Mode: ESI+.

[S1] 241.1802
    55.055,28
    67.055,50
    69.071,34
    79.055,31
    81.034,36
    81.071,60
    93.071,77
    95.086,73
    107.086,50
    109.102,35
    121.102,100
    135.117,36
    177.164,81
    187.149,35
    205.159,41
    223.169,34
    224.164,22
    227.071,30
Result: The ion is C14H25O3+. Confidence 0.99. RT 12.2 min.
Peaks:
223.169 C14H23O2+
205.159 C14H21O+
187.149 C14H19+
177.164 C13H21+
135.117 C10H15+
121.102 C9H13+
109.102 C8H13+
107.086 C8H11+
95.086 C7H11+
93.071 C7H9+
81.071 C6H9+
81.034 C5H5O+
79.055 C6H7+
69.071 C5H9+
67.055 C5H7+
55.055 C4H7+

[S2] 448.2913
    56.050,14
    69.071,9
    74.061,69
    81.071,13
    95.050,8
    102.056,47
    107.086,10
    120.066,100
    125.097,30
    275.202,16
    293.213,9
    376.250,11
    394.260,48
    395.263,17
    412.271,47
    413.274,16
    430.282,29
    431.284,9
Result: Likely formula C22H41NO8 ([M+H]+, ion C22H42NO8+). Confidence 0.82. RT 12.2 min.
Peaks:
430.282 C22H40NO7+
412.271 C22H38NO6+
394.260 C22H36NO5+
376.250 C22H34NO4+
125.097 C8H13O+
120.066 C4H10NO3+
107.086 C8H11+
102.056 C4H8NO2+
95.050 C6H7O+
81.071 C6H9+
74.061 C3H8NO+
69.071 C5H9+
56.050 C3H6N+

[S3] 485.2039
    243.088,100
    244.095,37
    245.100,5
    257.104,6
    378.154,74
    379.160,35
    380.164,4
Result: No annotation. RT 12.2 min.

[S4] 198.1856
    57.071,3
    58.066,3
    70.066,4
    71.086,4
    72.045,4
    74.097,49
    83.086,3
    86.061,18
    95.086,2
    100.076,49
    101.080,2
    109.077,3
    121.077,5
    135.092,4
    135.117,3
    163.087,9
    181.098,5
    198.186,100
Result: The ion is C12H24NO+. Confidence 0.94. RT 12.2 min.
Peaks:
198.186 C12H24NO+ precursor
135.117 C10H15+
100.076 C5H10NO+
86.061 C4H8NO+
83.086 C6H11+
74.097 C4H12N+
72.045 C3H6NO+
71.086 C5H11+
70.066 C4H8N+
58.066 C3H8N+
57.071 C4H9+

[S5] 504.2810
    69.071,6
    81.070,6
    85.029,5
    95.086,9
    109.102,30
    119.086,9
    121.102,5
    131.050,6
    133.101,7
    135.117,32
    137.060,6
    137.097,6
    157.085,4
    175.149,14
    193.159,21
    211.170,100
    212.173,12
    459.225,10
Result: Likely formula C24H38O10 ([M+NH4]+, ion C24H42NO10+). Likely class: Fatty Acyls. Confidence 0.94. RT 12.2 min.
Peaks:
459.225 C22H35O10+
211.170 C13H23O2+
193.159 C13H21O+
175.149 C13H19+
137.097 C9H13O+
137.060 C8H9O2+
135.117 C10H15+
133.101 C10H13+
131.050 C9H7O+
121.102 C9H13+
119.086 C9H11+
109.102 C8H13+
95.086 C7H11+
85.029 C4H5O2+
81.070 C6H9+
69.071 C5H9+

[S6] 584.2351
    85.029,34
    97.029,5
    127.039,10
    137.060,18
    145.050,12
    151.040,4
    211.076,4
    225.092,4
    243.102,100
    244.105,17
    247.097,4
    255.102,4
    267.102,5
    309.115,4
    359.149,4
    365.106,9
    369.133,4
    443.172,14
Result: Likely formula C27H34O13 ([M+NH4]+, ion C27H38NO13+). Confidence 0.98. RT 12.2 min.
Peaks:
443.172 C24H27O8+
247.097 C14H15O4+
243.102 C15H15O3+
225.092 C15H13O2+
211.076 C14H11O2+
145.050 C6H9O4+
137.060 C8H9O2+
127.039 C6H7O3+
97.029 C5H5O2+
85.029 C4H5O2+

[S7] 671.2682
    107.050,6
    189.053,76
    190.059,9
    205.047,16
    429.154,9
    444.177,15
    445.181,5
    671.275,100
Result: Likely formula C33H44O13 ([M+Na]+, ion C33H44NaO13+). Confidence 0.93. RT 12.3 min.
Peaks:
671.275 C33H44NaO13+ precursor
444.177 C22H29NaO8+•
429.154 C21H26NaO8+
205.047 C9H10NaO4+
189.053 C9H10NaO3+
107.050 C7H7O+

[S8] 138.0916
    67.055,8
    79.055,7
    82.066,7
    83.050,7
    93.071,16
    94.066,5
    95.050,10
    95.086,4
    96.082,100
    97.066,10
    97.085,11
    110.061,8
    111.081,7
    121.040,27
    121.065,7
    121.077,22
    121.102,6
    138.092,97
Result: The ion is C8H12NO+. Confidence 1.00. RT 12.3 min.
Peaks:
138.092 C8H12NO+ precursor
121.065 C8H9O+
111.081 C7H11O+
110.061 C6H8NO+
97.066 C6H9O+
96.082 C6H10N+
95.086 C7H11+
95.050 C6H7O+
94.066 C6H8N+
93.071 C7H9+
83.050 C5H7O+
82.066 C5H8N+
79.055 C6H7+
67.055 C5H7+

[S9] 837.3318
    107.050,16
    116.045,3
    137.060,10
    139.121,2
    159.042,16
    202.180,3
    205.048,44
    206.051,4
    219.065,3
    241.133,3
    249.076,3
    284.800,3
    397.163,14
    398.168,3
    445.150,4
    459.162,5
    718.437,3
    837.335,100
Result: Unknown. RT 12.3 min.

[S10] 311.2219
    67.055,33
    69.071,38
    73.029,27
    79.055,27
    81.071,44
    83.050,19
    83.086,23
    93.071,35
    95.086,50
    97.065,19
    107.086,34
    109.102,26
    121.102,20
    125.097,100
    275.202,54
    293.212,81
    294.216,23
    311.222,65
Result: The ion is C18H31O4+. Confidence 1.00. RT 12.3 min.
Peaks:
311.222 C18H31O4+ precursor
293.212 C18H29O3+
275.202 C18H27O2+
125.097 C8H13O+
121.102 C9H13+
109.102 C8H13+
107.086 C8H11+
97.065 C6H9O+
95.086 C7H11+
93.071 C7H9+
83.086 C6H11+
83.050 C5H7O+
81.071 C6H9+
79.055 C6H7+
73.029 C3H5O2+
69.071 C5H9+
67.055 C5H7+

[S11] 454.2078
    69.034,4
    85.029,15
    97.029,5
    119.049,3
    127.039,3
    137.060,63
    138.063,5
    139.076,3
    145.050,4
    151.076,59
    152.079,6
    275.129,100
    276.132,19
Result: Likely formula C22H28O9 ([M+NH4]+, ion C22H32NO9+). Likely class: Stilbenes. Confidence 1.00. RT 12.3 min.
Chance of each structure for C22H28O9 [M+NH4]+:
COc1cc(O)cc(CCc2cc(OC)cc(OC3OC(CO)C(O)C(O)C3O)c2)c1 (0.09)
COc1cc(CCc2cccc(O)c2OC)cc(OC2OC(CO)C(O)C(O)C2O)c1 (in silico) (0.04)
not listed (0.87)
Peaks:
275.129 C16H19O4+
151.076 C9H11O2+
137.060 C8H9O2+
97.029 C5H5O2+
85.029 C4H5O2+

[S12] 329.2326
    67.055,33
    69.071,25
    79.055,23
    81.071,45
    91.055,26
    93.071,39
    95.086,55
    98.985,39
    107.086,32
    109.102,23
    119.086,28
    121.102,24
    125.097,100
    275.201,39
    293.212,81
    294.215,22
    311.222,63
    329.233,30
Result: The ion is C18H33O5+. Confidence 1.00. RT 12.3 min.
Peaks:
329.233 C18H33O5+ precursor
293.212 C18H29O3+
275.201 C18H27O2+
125.097 C8H13O+
121.102 C9H13+
119.086 C9H11+
109.102 C8H13+
107.086 C8H11+
95.086 C7H11+
93.071 C7H9+
91.055 C7H7+
81.071 C6H9+
79.055 C6H7+
69.071 C5H9+
67.055 C5H7+

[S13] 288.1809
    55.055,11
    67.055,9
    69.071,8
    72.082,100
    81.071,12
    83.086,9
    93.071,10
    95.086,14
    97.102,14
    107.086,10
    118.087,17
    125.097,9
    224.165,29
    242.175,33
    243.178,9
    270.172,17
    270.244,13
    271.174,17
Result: Likely formula C14H25NO5 ([M+H]+, ion C14H26NO5+). Likely class: Carboxylic acids and derivatives. Confidence 0.96. RT 12.3 min.
Chance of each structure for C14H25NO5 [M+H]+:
CC(C)C(NC(=O)CCCCCCCC(=O)O)C(=O)O (in silico) (0.18)
not listed (0.82)
Peaks:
270.172 C14H24NO4+
242.175 C13H24NO3+
224.165 C13H22NO2+
125.097 C8H13O+
118.087 C5H12NO2+
107.086 C8H11+
97.102 C7H13+
95.086 C7H11+
93.071 C7H9+
83.086 C6H11+
81.071 C6H9+
72.082 C4H10N+
69.071 C5H9+
67.055 C5H7+
55.055 C4H7+

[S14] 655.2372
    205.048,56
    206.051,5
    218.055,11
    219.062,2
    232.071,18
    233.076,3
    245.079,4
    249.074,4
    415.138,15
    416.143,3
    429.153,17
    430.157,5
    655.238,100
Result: Likely formula C32H40O13 ([M+Na]+, ion C32H40NaO13+). Confidence 0.98. RT 12.3 min.
Chance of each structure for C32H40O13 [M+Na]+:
COc1cc(C(O)C(CO)Oc2c(OC)cc(C(O)C(CO)Oc3c(OC)cc(C=CCO)cc3OC)cc2OC)ccc1O (in silico) (0.08)
COc1cc(C(O)C(CO)Oc2c(OC)cc(C=CCO)cc2OC)ccc1OC(CO)C(O)c1cc(OC)c(O)c(OC)c1 (in silico) (0.03)
not listed (0.89)
Peaks:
655.238 C32H40NaO13+ precursor
429.153 C21H26NaO8+
415.138 C20H24NaO8+
249.074 C11H14NaO5+
245.079 C12H14NaO4+
232.071 C11H13NaO4+•
218.055 C10H11NaO4+•
205.048 C9H10NaO4+

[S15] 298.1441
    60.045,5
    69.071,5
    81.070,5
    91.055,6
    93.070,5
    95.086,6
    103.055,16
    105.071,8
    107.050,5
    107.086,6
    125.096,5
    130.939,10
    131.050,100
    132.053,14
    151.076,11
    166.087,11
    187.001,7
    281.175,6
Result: Likely formula C18H19NO3 ([M+H]+, ion C18H20NO3+). Confidence 0.96. RT 12.3 min.
Chance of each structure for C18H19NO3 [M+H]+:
COc1cc(CCNC(=O)C=Cc2ccccc2)ccc1O (in silico) (0.16)
COc1ccc(CCNC(=O)C=Cc2ccccc2)cc1O (in silico) (0.04)
not listed (0.80)
Peaks:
166.087 C9H12NO2+
151.076 C9H11O2+
131.050 C9H7O+
125.096 C8H13O+
107.086 C8H11+
107.050 C7H7O+
105.071 C8H9+
103.055 C8H7+
95.086 C7H11+
93.070 C7H9+
91.055 C7H7+
81.070 C6H9+
69.071 C5H9+
60.045 C2H6NO+

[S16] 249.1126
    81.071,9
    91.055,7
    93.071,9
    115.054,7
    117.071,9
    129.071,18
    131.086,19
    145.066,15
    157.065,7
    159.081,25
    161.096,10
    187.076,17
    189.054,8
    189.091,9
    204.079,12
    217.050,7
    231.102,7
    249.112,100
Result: The ion is C14H17O4+. Confidence 1.00. RT 12.3 min.
Peaks:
249.112 C14H17O4+ precursor
204.079 C12H12O3+•
187.076 C12H11O2+
161.096 C11H13O+
159.081 C11H11O+
145.066 C10H9O+
131.086 C10H11+
129.071 C10H9+
117.071 C9H9+
115.054 C9H7+
93.071 C7H9+
91.055 C7H7+
81.071 C6H9+

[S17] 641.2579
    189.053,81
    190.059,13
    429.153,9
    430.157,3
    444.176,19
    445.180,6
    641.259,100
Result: Likely formula C32H42O12 ([M+Na]+, ion C32H42NaO12+). Likely class: Dibenzylbutane lignans. Confidence 0.99. RT 12.4 min.
Chance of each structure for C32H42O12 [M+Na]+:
COc1cc(C(O)C(CO)Oc2c(OC)cc(CC(CO)C(CO)Cc3cc(OC)c(O)c(OC)c3)cc2OC)ccc1O (in silico) (0.19)
not listed (0.81)
Peaks:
641.259 C32H42NaO12+ precursor
444.176 C22H29NaO8+•
429.153 C21H26NaO8+
189.053 C9H10NaO3+

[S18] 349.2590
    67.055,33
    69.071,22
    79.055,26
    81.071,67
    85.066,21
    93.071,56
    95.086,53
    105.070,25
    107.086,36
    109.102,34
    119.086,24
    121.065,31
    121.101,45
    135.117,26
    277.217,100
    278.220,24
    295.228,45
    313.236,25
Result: Likely formula C18H36O6 ([M+H]+, ion C18H37O6+). Likely class: Fatty Acyls. Confidence 0.97. RT 12.4 min.
Chance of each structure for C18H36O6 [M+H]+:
9,10,12,13-Tetrahydroxyoctadecanoic acid, CCCCCC(O)C(O)CC(O)C(O)CCCCCCCC(=O)O (0.19)
O=C(O)CCCCCCCC(O)CCC(O)C(O)CCCCCO (in silico) (0.05)
not listed (0.76)
Peaks:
295.228 C18H31O3+
277.217 C18H29O2+
135.117 C10H15+
121.101 C9H13+
121.065 C8H9O+
119.086 C9H11+
109.102 C8H13+
107.086 C8H11+
105.070 C8H9+
95.086 C7H11+
93.071 C7H9+
85.066 C5H9O+
81.071 C6H9+
79.055 C6H7+
69.071 C5H9+
67.055 C5H7+

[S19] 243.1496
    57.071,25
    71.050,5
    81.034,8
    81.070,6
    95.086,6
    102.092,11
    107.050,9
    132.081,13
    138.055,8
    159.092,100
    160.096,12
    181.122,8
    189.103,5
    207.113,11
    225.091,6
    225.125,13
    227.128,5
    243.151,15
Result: The ion is C15H19N2O+. Confidence 0.99. RT 12.4 min.
Peaks:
243.151 C15H19N2O+ precursor
189.103 C11H13N2O+
159.092 C10H11N2+
132.081 C9H10N+
107.050 C7H7O+
102.092 C5H12NO+
95.086 C7H11+
81.070 C6H9+
81.034 C5H5O+
71.050 C4H7O+
57.071 C4H9+

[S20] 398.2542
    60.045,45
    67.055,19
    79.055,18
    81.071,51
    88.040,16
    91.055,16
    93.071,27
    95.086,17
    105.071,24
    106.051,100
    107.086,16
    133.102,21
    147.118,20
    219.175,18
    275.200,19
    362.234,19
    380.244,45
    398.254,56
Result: The ion is C21H36NO6+. Confidence 1.00. RT 12.4 min.
Peaks:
398.254 C21H36NO6+ precursor
362.234 C21H32NO4+
219.175 C15H23O+
147.118 C11H15+
133.102 C10H13+
107.086 C8H11+
106.051 C3H8NO3+
105.071 C8H9+
95.086 C7H11+
93.071 C7H9+
91.055 C7H7+
88.040 C3H6NO2+
81.071 C6H9+
79.055 C6H7+
67.055 C5H7+
60.045 C2H6NO+

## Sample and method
Source: Cyrtopodium glutiniferum
Instrument: Q Exactive Plus
Preparation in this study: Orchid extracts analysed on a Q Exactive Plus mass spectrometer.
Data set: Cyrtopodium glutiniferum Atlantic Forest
